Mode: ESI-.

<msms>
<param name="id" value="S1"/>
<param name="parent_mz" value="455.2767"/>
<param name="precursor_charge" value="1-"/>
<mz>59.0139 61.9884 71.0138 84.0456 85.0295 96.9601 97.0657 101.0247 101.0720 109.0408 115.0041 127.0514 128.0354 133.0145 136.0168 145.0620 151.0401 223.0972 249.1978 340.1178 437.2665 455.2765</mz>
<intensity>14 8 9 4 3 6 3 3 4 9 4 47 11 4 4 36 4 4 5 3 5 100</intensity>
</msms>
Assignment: Best ion formula, uncertain: C23H39N2O7-. Class: Carboxylic acids and derivatives. Estimated probability 0.57. Energy setting: 27.5.
Peak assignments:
455.2765 = precursor
437.2665 = C23H37N2O6- (loss of H2O)
249.1978 = C15H25N2O-
223.0972 = C12H15O4-
151.0401 = C8H7O3-
145.0620 = C5H9N2O3-
133.0145 = C4H5O5-
128.0354 = C5H6NO3-
127.0514 = C5H7N2O2-
115.0041 = C4H3O4-
109.0408 = C5H5N2O-
101.0720 = C4H9N2O-
101.0247 = C4H5O3-
97.0657 = C6H9O-
85.0295 = C4H5O2-
84.0456 = C4H6NO-
71.0138 = C3H3O2-
59.0139 = C2H3O2-

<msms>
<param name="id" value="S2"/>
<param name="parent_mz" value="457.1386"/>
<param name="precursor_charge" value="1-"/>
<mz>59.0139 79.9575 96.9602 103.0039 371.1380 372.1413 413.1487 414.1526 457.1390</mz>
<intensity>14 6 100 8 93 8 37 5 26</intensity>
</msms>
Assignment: Best ion formula, uncertain: C17H29O12S-. Estimated probability 0.51. Energy setting: 27.5.
Peak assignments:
457.1390 = precursor
413.1487 = C16H29O10S- (loss of CO2)
371.1380 = C14H27O9S- (loss of C3H2O3)
103.0039 = C3H3O4-
96.9602 = HO4S-
59.0139 = C2H3O2-

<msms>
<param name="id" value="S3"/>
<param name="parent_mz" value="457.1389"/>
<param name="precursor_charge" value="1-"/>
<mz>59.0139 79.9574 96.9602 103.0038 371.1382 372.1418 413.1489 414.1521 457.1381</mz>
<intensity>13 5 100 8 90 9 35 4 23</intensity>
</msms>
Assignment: Best ion formula, uncertain: C17H29O12S-. Estimated probability 0.51. Energy setting: 27.5.
Peak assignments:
457.1381 = precursor
413.1489 = C16H29O10S- (loss of CO2)
371.1382 = C14H27O9S- (loss of C3H2O3)
103.0038 = C3H3O4-
96.9602 = HO4S-
59.0139 = C2H3O2-

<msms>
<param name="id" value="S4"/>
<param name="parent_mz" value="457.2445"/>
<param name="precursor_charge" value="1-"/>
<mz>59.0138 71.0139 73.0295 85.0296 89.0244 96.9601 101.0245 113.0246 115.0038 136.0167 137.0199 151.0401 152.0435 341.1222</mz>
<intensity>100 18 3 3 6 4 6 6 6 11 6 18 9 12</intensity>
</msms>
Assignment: Ion C23H37O9-, likely [M-H]- of C23H38O9; structure open. Estimated probability 0.75. Energy setting: 27.5.
Peak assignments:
151.0401 = C8H7O3-
136.0167 = C7H4O3-•
115.0038 = C4H3O4-
113.0246 = C5H5O3-
101.0245 = C4H5O3-
89.0244 = C3H5O3-
71.0139 = C3H3O2-
59.0138 = C2H3O2-

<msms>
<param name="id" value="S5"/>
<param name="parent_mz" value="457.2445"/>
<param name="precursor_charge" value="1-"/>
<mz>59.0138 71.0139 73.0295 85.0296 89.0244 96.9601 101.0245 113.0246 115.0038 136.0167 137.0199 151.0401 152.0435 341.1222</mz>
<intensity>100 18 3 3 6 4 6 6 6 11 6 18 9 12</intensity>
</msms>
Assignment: Ion C23H37O9-, likely [M-H]- of C23H38O9; structure open. Estimated probability 0.75. Energy setting: 27.5.
Peak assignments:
151.0401 = C8H7O3-
136.0167 = C7H4O3-•
115.0038 = C4H3O4-
113.0246 = C5H5O3-
101.0245 = C4H5O3-
89.0244 = C3H5O3-
71.0139 = C3H3O2-
59.0138 = C2H3O2-

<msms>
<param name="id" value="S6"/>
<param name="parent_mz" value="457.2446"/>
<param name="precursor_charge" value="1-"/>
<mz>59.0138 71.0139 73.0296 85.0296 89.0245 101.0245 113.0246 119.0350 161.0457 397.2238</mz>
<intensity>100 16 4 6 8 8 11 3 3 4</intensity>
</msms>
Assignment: Level 3: related to the [M+HCOO]- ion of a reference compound, CC1=CC2C(CC1OC1OC(CO)C(O)C(O)C1O)C(C)CC(=O)C2C(C)C, with +CH2 (+14.0157 Da). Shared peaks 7, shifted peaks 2. Ion C23H37O9-, neutral C22H36O7. Suggests one more CH2 (methylated form or homolog). Treat the relationship as a lead only. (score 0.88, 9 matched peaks). Energy setting: 27.5.
Peak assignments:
397.2238 = C21H33O7- (loss of C2H4O2)
161.0457 = C6H9O5-
113.0246 = C5H5O3-
101.0245 = C4H5O3-
89.0245 = C3H5O3-
85.0296 = C4H5O2-
73.0296 = C3H5O2-
71.0139 = C3H3O2-
59.0138 = C2H3O2-

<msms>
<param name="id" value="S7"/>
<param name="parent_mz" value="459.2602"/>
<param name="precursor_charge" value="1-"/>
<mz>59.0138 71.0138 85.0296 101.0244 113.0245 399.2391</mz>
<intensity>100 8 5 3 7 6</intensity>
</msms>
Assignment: Ion C23H39O9-, likely [M-H]- of C23H40O9; structure open. Estimated probability 0.74. Energy setting: 27.5.
Peak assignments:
399.2391 = C21H35O7- (loss of C2H4O2)
113.0245 = C5H5O3-
85.0296 = C4H5O2-
71.0138 = C3H3O2-
59.0138 = C2H3O2-

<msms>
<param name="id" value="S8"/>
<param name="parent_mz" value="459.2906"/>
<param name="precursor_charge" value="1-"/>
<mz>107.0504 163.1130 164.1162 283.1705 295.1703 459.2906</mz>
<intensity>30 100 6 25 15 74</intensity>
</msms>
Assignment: Ion C31H39O3-, likely [M-H]- of C31H40O3; structure open. Class: Benzene and substituted derivatives. Estimated probability 1.00. Energy setting: 27.5.
Ranked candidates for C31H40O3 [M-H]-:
Cc1cc(Cc2cc(C)cc(C(C)(C)C)c2O)c(O)c(Cc2cc(C)cc(C(C)(C)C)c2O)c1: 0.48
CCCCc1cc(C)cc(Cc2cc(C)cc(Cc3cc(C)cc(CCCC)c3O)c2O)c1O: 0.05
none of these: 0.47
Peak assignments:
459.2906 = precursor
295.1703 = C20H23O2-
283.1705 = C19H23O2-
163.1130 = C11H15O-
107.0504 = C7H7O-

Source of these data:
Organism listed for the study: Raphanus sativus
Instrument: Q Exactive
Study: Reference metabolome of Raphanus sativus, several tissues, redundant spectra removed
